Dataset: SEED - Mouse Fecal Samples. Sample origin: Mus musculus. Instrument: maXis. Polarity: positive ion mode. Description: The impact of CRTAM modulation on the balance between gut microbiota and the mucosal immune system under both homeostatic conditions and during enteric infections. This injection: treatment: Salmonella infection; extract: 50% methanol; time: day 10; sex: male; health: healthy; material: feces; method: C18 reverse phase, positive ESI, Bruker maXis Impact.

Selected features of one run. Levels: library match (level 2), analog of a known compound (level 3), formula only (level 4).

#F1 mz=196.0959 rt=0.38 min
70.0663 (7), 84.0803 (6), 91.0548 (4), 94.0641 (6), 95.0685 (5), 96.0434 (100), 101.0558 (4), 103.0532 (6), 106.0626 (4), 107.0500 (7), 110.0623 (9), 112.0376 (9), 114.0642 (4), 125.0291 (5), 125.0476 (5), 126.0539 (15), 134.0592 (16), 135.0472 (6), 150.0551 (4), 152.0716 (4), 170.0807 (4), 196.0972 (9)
Ion formula C10H14NO3+; adduct and structure open. Estimated probability 0.99.
Peak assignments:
84.0803 C5H10N+ (loss of C5H4O3)
91.0548 C7H7+ (loss of C3H7NO3)
94.0641 C6H8N+ (loss of C4H6O3)
96.0434 C5H6NO+ (loss of C5H8O2)
103.0532 C8H7+ (loss of C2H7NO3)
112.0376 C5H6NO2+ (loss of C5H8O)
126.0539 C6H8NO2+ (loss of C4H6O)
134.0592 C8H8NO+ (loss of C2H6O2)
196.0972 C10H14NO3+ precursor

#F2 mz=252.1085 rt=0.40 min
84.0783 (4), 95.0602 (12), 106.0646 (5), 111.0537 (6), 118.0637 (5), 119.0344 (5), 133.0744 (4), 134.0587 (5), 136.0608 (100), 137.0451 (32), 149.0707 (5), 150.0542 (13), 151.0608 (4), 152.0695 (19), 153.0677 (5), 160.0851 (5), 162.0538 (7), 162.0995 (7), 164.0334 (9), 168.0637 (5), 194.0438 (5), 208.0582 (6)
C10H14N5O3+; most likely C10H13N5O3 as [M+H]+. No structure assigned. Estimated probability 1.00.
Candidates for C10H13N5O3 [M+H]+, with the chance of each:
Deoxyadenosine, Nc1ncnc2c1ncn2C1CC(O)C(CO)O1 (20%)
cordycepin, Nc1ncnc2c1ncn2C1OC(CO)CC1O (12%)
5'-deoxyadenosine, CC1OC(n2cnc3c(N)ncnc32)C(O)C1O (11%)
none of these (57%)
Peak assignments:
95.0602 C5H7N2+ (loss of C5H7N3O3)
106.0646 C7H8N+ (loss of C3H6N4O3)
111.0537 C5H7N2O+ (loss of C5H7N3O2)
118.0637 C8H8N+ (loss of C2H6N4O3)
119.0344 C5H3N4+ (loss of C5H11NO3)
133.0744 C8H9N2+ (loss of C2H5N3O3)
134.0587 C8H8NO+ (loss of C2H6N4O2)
136.0608 C5H6N5+ (loss of C5H8O3)
137.0451 C5H5N4O+ (loss of C5H9NO2)
149.0707 C8H9N2O+ (loss of C2H5N3O2)
150.0542 C8H8NO2+ (loss of C2H6N4O)
151.0608 C6H7N4O+ (loss of C4H7NO2)
152.0695 C8H10NO2+ (loss of C2H4N4O)
160.0851 C9H10N3+ (loss of CH4N2O3)
164.0334 C8H6NO3+ (loss of C2H8N4)
168.0637 C8H10NO3+ (loss of C2H4N4)

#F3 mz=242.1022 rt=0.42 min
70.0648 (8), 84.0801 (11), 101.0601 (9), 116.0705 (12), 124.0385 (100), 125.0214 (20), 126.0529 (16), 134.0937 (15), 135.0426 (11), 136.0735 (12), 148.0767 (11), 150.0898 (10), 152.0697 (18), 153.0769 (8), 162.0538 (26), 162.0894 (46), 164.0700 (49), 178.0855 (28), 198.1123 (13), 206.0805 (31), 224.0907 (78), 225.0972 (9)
C11H16NO5+; most likely C11H15NO5 as [M+H]+. No structure assigned. Estimated probability 0.82.
Candidates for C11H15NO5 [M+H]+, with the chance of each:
CC(C)C(NC(=O)c1ccc(CO)o1)C(=O)O (in silico) (6%)
O=C(O)CCCCNC=C1C(=O)CCOC1=O (in silico) (5%)
O=C(O)CCCC(NCc1ccco1)C(=O)O (4%)
none of these (85%)
Peak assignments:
70.0648 C4H8N+ (loss of C7H8O5)
84.0801 C5H10N+ (loss of C6H6O5)
101.0601 C5H9O2+ (loss of C6H7NO3)
116.0705 C5H10NO2+ (loss of C6H6O3)
124.0385 C6H6NO2+ (loss of C5H10O3)
125.0214 C6H5O3+ (loss of C5H11NO2)
126.0529 C6H8NO2+ (loss of C5H8O3)
135.0426 C8H7O2+ (loss of C3H9NO3)
136.0735 C8H10NO+ (loss of C3H6O4)
150.0898 C9H12NO+ (loss of C2H4O4)
152.0697 C8H10NO2+ (loss of C3H6O3)
162.0538 C9H8NO2+ (loss of C2H8O3)
162.0894 C10H12NO+ (loss of CH4O4)
164.0700 C9H10NO2+ (loss of C2H6O3)
178.0855 C10H12NO2+ (loss of CH2O2 + H2O)
198.1123 C10H16NO3+ (loss of CO2)
206.0805 C11H12NO3+ (loss of 2 H2O)
224.0907 C11H14NO4+ (loss of H2O)

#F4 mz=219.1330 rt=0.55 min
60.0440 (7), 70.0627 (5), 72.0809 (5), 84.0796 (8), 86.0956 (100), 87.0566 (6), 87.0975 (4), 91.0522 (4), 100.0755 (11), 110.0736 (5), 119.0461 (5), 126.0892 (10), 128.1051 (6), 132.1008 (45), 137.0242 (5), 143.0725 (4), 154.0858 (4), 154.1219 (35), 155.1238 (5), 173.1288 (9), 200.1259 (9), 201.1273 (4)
C9H19N2O4+; most likely C9H18N2O4 as [M+H]+. No structure assigned. Likely class: Carboxylic acids and derivatives. Estimated probability 0.95.
Peak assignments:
60.0440 C2H6NO+ (loss of C7H13NO3)
72.0809 C4H10N+ (loss of C5H9NO4)
84.0796 C5H10N+ (loss of C4H9NO4)
86.0956 C5H12N+ (loss of C4H7NO4)
100.0755 C5H10NO+ (loss of C4H9NO3)
126.0892 C7H12NO+ (loss of C2H7NO3)
128.1051 C7H14NO+ (loss of C2H5NO3)
132.1008 C6H14NO2+ (loss of C3H5NO2)

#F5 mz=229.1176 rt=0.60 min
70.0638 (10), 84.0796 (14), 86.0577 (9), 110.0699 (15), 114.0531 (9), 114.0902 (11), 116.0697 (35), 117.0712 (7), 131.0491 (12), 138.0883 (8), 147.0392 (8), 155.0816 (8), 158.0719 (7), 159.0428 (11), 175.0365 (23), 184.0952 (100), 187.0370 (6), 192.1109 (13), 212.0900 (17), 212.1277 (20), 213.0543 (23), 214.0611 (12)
C10H17N2O4+; most likely C10H16N2O4 as [M+H]+. No structure assigned. Likely class: Carboxylic acids and derivatives. Estimated probability 0.91.
Candidates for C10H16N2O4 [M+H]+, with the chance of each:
NC(=O)CCCC(=O)N1CCCC1C(=O)O (in silico) (22%)
CC(CC(N)=O)C(=O)N1CCCC1C(=O)O (4%)
none of these (74%)
Peak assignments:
70.0638 C4H8N+ (loss of C6H9NO4)
84.0796 C5H10N+ (loss of C5H7NO4)
114.0531 C5H8NO2+ (loss of C5H9NO2)
114.0902 C6H12NO+ (loss of C4H5NO3)
116.0697 C5H10NO2+ (loss of C5H7NO2)
131.0491 C9H7O+ (loss of CH10N2O3)
147.0392 C4H7N2O4+ (loss of C6H10)
155.0816 C7H11N2O2+ (loss of C3H6O2)
184.0952 C9H14NO3+ (loss of CH3NO)
212.0900 C10H14NO4+ (loss of NH3)

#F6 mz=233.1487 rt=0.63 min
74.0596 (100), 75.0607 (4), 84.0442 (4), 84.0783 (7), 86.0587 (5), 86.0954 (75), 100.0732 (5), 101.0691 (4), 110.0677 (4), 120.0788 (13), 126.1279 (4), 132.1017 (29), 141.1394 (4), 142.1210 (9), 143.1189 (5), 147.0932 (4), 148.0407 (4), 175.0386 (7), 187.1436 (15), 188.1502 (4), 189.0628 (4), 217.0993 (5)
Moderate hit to Threonylleucine, CC(C)CC(NC(=O)C(N)C(C)O)C(=O)O; C10H20N2O4 as [M+H]+. The formula is firmer than the structure. The spectrum does not separate it from Thr-Ile (CCC(C)C(NC(=O)C(N)C(C)O)C(=O)O). Class: Organic acids and derivatives / Carboxylic acids and derivatives.
Peak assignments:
74.0596 C3H8NO+ (loss of C7H13NO3)
84.0442 C4H6NO+ (loss of C6H15NO3)
86.0954 C5H12N+ (loss of C5H9NO4)
101.0691 C4H9N2O+ (loss of C6H12O3)
132.1017 C6H14NO2+ (loss of C4H7NO2)
142.1210 C8H16NO+ (loss of C2H5NO3)
187.1436 C9H19N2O2+ (loss of CH2O2)

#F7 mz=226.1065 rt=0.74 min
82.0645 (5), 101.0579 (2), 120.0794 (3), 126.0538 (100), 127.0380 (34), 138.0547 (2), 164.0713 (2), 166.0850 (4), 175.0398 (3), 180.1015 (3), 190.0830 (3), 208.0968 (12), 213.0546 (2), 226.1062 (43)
C11H16NO4+; most likely C11H15NO4 as [M+H]+. No structure assigned. Estimated probability 0.95.
Candidates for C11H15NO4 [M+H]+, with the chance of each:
5-(3-hydroxy-2-methyl-4-oxo-1-pyridinyl)pentanoic acid, Cc1c(O)c(=O)ccn1CCCCC(=O)O (22%)
none of these (78%)
Peak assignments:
82.0645 C5H8N+ (loss of C6H8O4)
126.0538 C6H8NO2+ (loss of C5H8O2)
127.0380 C6H7O3+ (loss of C5H9NO)
208.0968 C11H14NO3+ (loss of H2O)
226.1062 C11H16NO4+ precursor

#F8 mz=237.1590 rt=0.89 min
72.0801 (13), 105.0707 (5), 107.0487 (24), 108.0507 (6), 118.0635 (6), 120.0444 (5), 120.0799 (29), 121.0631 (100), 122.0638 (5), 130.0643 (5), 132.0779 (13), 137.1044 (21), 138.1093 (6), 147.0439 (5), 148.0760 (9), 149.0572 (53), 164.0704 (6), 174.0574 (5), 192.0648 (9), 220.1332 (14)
C13H21N2O2+; most likely C13H20N2O2 as [M+H]+. No structure assigned. Likely class: Benzene and substituted derivatives. Estimated probability 0.94.
Candidates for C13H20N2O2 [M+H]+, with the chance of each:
NCCCCNC(=O)CCc1cccc(O)c1 (in silico) (17%)
N-(4-aminobutyl)-3-(2-hydroxyphenyl)propanamide, NCCCCNC(=O)CCc1ccccc1O (5%)
none of these (78%)
Peak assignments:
72.0801 C4H10N+ (loss of C9H11NO2)
107.0487 C7H7O+ (loss of C6H14N2O)
118.0635 C8H8N+ (loss of C5H13NO2)
120.0444 C7H6NO+ (loss of C6H15NO)
120.0799 C8H10N+ (loss of C5H11NO2)
121.0631 C8H9O+ (loss of C5H12N2O)
130.0643 C9H8N+ (loss of C4H13NO2)
164.0704 C9H10NO2+ (loss of C4H11N)
220.1332 C13H18NO2+ (loss of NH3)

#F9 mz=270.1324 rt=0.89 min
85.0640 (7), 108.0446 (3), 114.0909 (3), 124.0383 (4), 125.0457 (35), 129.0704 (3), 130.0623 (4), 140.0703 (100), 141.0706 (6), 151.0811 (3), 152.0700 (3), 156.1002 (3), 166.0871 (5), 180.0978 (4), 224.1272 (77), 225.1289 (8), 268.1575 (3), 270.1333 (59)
Best ion formula, uncertain: C13H20NO5+. Estimated probability 0.53.
Peak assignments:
85.0640 C5H9O+ (loss of C8H11NO4)
140.0703 C7H10NO2+ (loss of C6H10O3)
224.1272 C12H18NO3+ (loss of CH2O2)
270.1333 C13H20NO5+ precursor

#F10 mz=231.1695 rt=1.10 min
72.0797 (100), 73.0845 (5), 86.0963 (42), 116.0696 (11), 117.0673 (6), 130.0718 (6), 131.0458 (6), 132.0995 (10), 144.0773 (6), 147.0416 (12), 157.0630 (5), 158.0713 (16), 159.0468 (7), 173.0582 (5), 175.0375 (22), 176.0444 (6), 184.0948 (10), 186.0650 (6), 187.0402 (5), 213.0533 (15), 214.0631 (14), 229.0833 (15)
C11H23N2O3+; most likely C11H22N2O3 as [M+H]+. No structure assigned. Likely class: Carboxylic acids and derivatives. Estimated probability 0.91.
Peak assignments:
72.0797 C4H10N+ (loss of C7H13NO3)
86.0963 C5H12N+ (loss of C6H11NO3)
116.0696 C5H10NO2+ (loss of C6H13NO)

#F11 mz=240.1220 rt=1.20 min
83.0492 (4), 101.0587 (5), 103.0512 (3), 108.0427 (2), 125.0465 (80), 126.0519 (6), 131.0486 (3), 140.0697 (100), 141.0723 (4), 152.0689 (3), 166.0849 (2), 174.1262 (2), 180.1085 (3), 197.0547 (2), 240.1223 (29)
C12H18NO4+; most likely C12H17NO4 as [M+H]+. No structure assigned. Estimated probability 0.96.
Peak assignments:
101.0587 C5H9O2+ (loss of C7H9NO2)
140.0697 C7H10NO2+ (loss of C5H8O2)
240.1223 C12H18NO4+ precursor

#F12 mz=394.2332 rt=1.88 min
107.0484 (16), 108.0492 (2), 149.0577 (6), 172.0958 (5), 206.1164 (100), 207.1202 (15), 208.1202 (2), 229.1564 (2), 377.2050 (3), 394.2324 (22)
C20H32N3O5+; most likely C20H31N3O5 as [M+H]+. No structure assigned. Estimated probability 0.96.
Candidates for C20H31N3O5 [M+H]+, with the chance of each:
O=C(O)CCC(=O)NCCCCNCCCNC(=O)CCc1ccc(O)cc1 (in silico) (23%)
none of these (77%)
Peak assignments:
107.0484 C7H7O+
149.0577 C9H9O2+
172.0958 C8H14NO3+
206.1164 C12H16NO2+ (loss of C8H16N2O3)
394.2324 C20H32N3O5+ precursor
